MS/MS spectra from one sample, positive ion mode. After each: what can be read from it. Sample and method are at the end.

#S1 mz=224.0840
125.0153:999 [C7H6Cl+ (C5H9NO lost)]
179.0623:519 [C11H12Cl+ (CH3NO lost)]
207.0573:462 [C12H12ClO+ (NH3 lost)]
163.0310:122 [C10H8Cl+ (C2H7NO lost)]
200.9481:112
189.0466:111 [C12H10Cl+ (H2O + NH3 lost)]
67.0544:100 [C5H7+]
218.9588:96
206.0731:77 [C12H13ClN+ (H2O lost)]
95.0128:66
165.0103:59 [C9H6ClO+ (C3H9N lost)]
132.9585:47
151.0313:43 [C9H8Cl+ (C3H7NO lost)]
154.0784:32
138.9942:31
126.0184:30
153.0697:29
72.9370:26
208.0612:24
180.0663:24
95.0492:23
Assignment: The ion is C12H15ClNO+. Likely class: Benzene and substituted derivatives. Retention time: 5.3 min.

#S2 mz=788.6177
184.0733:999 [C5H15NO4P+]
86.0964:269 [C5H12N+]
124.9998:129 [C2H6O4P+]
60.0810:56 [C3H10N+]
185.0769:43
Assignment: PC 36:1, C44H86NO8P, [M+H]+; phosphatidylcholine by its class-specific fragments. Retention time: 3.5 min.

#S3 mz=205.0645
102.0372:999 [C4H8NS+]
85.0107:500 [C4H5S+]
102.0549:482 [C4H8NO2+]
116.0165:197 [C4H6NOS+ (C3H7NO2 lost)]
113.9639:61
56.0498:53
188.0379:51 [C7H10NO3S+ (NH3 lost)]
149.0235:50
76.0216:49 [C2H6NS+]
144.0114:43 [C5H6NO2S+ (C2H7NO lost)]
205.0641:42 [C7H13N2O3S+ (precursor)]
116.0529:41
58.9952:33 [C2H3S+]
76.0393:31 [C2H6NO2+]
162.0220:31 [C5H8NO3S+ (C2H5N lost)]
88.0215:29 [C3H6NS+]
131.9745:25
84.0444:25
86.9899:24 [C3H3OS+]
Assignment: Level 3: related to the [M+H]+ ion of Cys-gly, NC(CS)C(=O)NCC(=O)O, with +C2H2 (+26.0157 Da). 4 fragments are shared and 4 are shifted. Ion C7H13N2O3S+, neutral C7H12N2O3S. Treat the relationship as a lead only. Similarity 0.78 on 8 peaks. Retention time: 5.2 min.

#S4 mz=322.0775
194.0450:999 [C9H8NO4+]
212.0555:915 [C9H10NO5+]
84.0444:812 [C4H6NO+]
130.0500:316 [C5H8NO3+]
166.0500:278 [C8H8NO3+]
102.0551:270 [C4H8NO2+]
85.0285:200 [C4H5O2+]
174.0399:165 [C6H8NO5+]
156.0292:155 [C6H6NO4+]
222.0400:129 [C10H8NO5+]
56.0498:118 [C3H6N+]
184.0604:115 [C8H10NO4+]
138.0188:113 [C6H4NO3+]
176.0346:110 [C9H6NO3+]
129.0182:98 [C5H5O4+]
240.0506:79 [C10H10NO6+ (CH6O4 lost)]
180.0290:78 [C8H6NO4+]
152.0344:71 [C7H6NO3+]
217.9081:55
195.0486:45
128.0338:32
213.0582:32
Assignment: Ion C11H16NO10+, likely [M+H]+ of C11H15NO10; structure open. Likely class: Carboxylic acids and derivatives. Retention time: 5.0 min.
Candidates for C11H15NO10 [M+H]+, with the chance of each: O=C(O)CCC(NC(=O)CC(O)(CC(=O)O)C(=O)O)C(=O)O 0.30; O=C(O)CCC(NC(=O)C(O)(CC(=O)O)CC(=O)O)C(=O)O 0.23; NC(CCC(=O)O)C(=O)OC(CC(=O)O)(CC(=O)O)C(=O)O 0.05; something else 0.42

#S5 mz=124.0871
124.0869:999 [C6H10N3+ (precursor)]
83.0603:135 [C4H7N2+ (C2H3N lost)]
69.0447:33 [C3H5N2+ (C3H5N lost)]
84.0444:30
80.0495:29 [C5H6N+ (CH4N2 lost)]
107.0601:23 [C6H7N2+ (NH3 lost)]
Assignment: The ion is C6H10N3+. Retention time: 4.9 min.

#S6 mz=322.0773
194.0449:999 [C9H8NO4+]
212.0555:924 [C9H10NO5+]
84.0444:808 [C4H6NO+]
130.0499:307 [C5H8NO3+]
166.0500:276 [C8H8NO3+]
102.0550:275 [C4H8NO2+]
85.0284:187 [C4H5O2+]
174.0398:166 [C6H8NO5+]
156.0292:141 [C6H6NO4+]
222.0399:126 [C10H8NO5+]
56.0497:117 [C3H6N+]
129.0183:115 [C5H5O4+]
176.0343:111 [C9H6NO3+]
184.0602:108 [C8H10NO4+]
138.0187:96 [C6H4NO3+]
240.0499:87 [C10H10NO6+ (CH6O4 lost)]
180.0291:85 [C8H6NO4+]
152.0344:67 [C7H6NO3+]
195.0482:55
213.0591:38
128.0341:32
198.0396:29
Assignment: Ion C11H16NO10+, likely [M+H]+ of C11H15NO10; structure open. Likely class: Carboxylic acids and derivatives. Retention time: 4.0 min.
Candidates for C11H15NO10 [M+H]+, with the chance of each: O=C(O)CCC(NC(=O)CC(O)(CC(=O)O)C(=O)O)C(=O)O 0.30; O=C(O)CCC(NC(=O)C(O)(CC(=O)O)CC(=O)O)C(=O)O 0.23; NC(CCC(=O)O)C(=O)OC(CC(=O)O)(CC(=O)O)C(=O)O 0.05; something else 0.42

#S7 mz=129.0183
129.0183:999 [C5H5O4+ (precursor)]
111.0077:885 [C5H3O3+ (H2O lost)]
83.0127:183 [C4H3O2+ (CH2O2 lost)]
55.0181:85 [C3H3O+ (C2H2O3 lost)]
56.9650:56
112.0113:26
Assignment: Ion C5H5O4+, likely [M+H]+ of C5H4O4; structure open. Retention time: 5.1 min.

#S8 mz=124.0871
124.0869:999 [C6H10N3+ (precursor)]
83.0602:134 [C4H7N2+ (C2H3N lost)]
89.0386:38
69.0449:32 [C3H5N2+ (C3H5N lost)]
107.0602:25 [C6H7N2+ (NH3 lost)]
84.0444:21
98.9997:21
Assignment: The ion is C6H10N3+. Retention time: 5.4 min.

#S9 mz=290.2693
242.2478:999 [C15H32NO+ (CH4O2 lost)]
290.2688:397 [C16H36NO3+ (precursor)]
88.0757:208 [C4H10NO+]
74.0601:186 [C3H8NO+]
56.0498:146 [C3H6N+]
122.0812:145 [C4H12NO3+]
58.0654:129 [C3H8N+]
57.0701:127 [C4H9+]
118.0862:87 [C5H12NO2+]
243.2513:84
71.0856:72 [C5H11+]
272.2585:49 [C16H34NO2+ (H2O lost)]
88.0393:48 [C3H6NO2+]
85.1013:35
106.0862:32
60.0446:32
86.0599:30
Assignment: The ion is C16H36NO3+. Likely class: Organonitrogen compounds. Retention time: 4.1 min.

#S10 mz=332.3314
119.0855:999 [C9H11+]
91.0542:762 [C7H7+]
240.2685:357 [C16H34N+ (C7H8 lost)]
58.0653:337 [C3H8N+]
332.3311:202 [C23H42N+ (precursor)]
212.2374:82 [C14H30N+]
120.0889:40
92.0574:27
117.0697:22
241.2715:21
Assignment: Ion formula probably C23H42N+. Retention time: 3.7 min.

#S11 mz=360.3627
119.0855:999 [C9H11+]
91.0542:459 [C7H7+]
58.0654:258 [C3H8N+]
268.2999:189 [C18H38N+ (C7H8 lost)]
360.3625:97 [C25H46N+ (precursor)]
240.2685:84 [C16H34N+]
57.0702:50 [C4H9+]
120.0890:44
71.0856:38
85.1012:22
95.0856:21
117.0699:20
Assignment: Ion C25H46N+, likely [M]+ of C25H46N; structure open. Likely class: Benzene and substituted derivatives. Retention time: 3.5 min.
Candidates for C25H46N [M]+, with the chance of each: (4-ethylphenyl)methyl-dimethyl-tetradecylazanium, CCCCCCCCCCCCCC[N+](C)(C)Cc1ccc(CC)cc1 0.49; Cetalkonium, CCCCCCCCCCCCCCCC[N+](C)(C)Cc1ccccc1 0.13; something else 0.38

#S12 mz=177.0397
95.0128:999 [C5H3O2+ (CH6O4 lost)]
85.0285:446 [C4H5O2+ (C2H4O4 lost)]
129.0183:135 [C5H5O4+ (CH4O2 lost)]
57.0338:127 [C3H5O+]
113.0233:115 [C5H5O3+ (CH2O2 + H2O lost)]
141.0183:105 [C6H5O4+ (2 H2O lost)]
97.0285:90 [C5H5O2+ (CH4O4 lost)]
69.0336:89 [C4H5O+]
111.0077:61 [C5H3O3+ (CH6O3 lost)]
88.0215:56
149.0238:39
67.0180:37 [C4H3O+]
83.0128:37 [C4H3O2+ (C2H6O4 lost)]
73.0285:34 [C3H5O2+]
96.0161:22
Assignment: Ascorbic acid, C6H8O6, [M+H]+, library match (level 2). SMILES C1(O)=C(O)C(C(O)CO)OC1=O Could also be OCC(O)c1oc(O)c(O)c1O. Class: Organoheterocyclic compounds / Dihydrofurans. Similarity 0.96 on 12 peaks. Retention time: 5.0 min.

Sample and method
Species: Mus musculus
Preparation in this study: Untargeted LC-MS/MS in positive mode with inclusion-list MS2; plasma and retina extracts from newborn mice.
Material: retina
Method: positive mode LC-MS/MS
Data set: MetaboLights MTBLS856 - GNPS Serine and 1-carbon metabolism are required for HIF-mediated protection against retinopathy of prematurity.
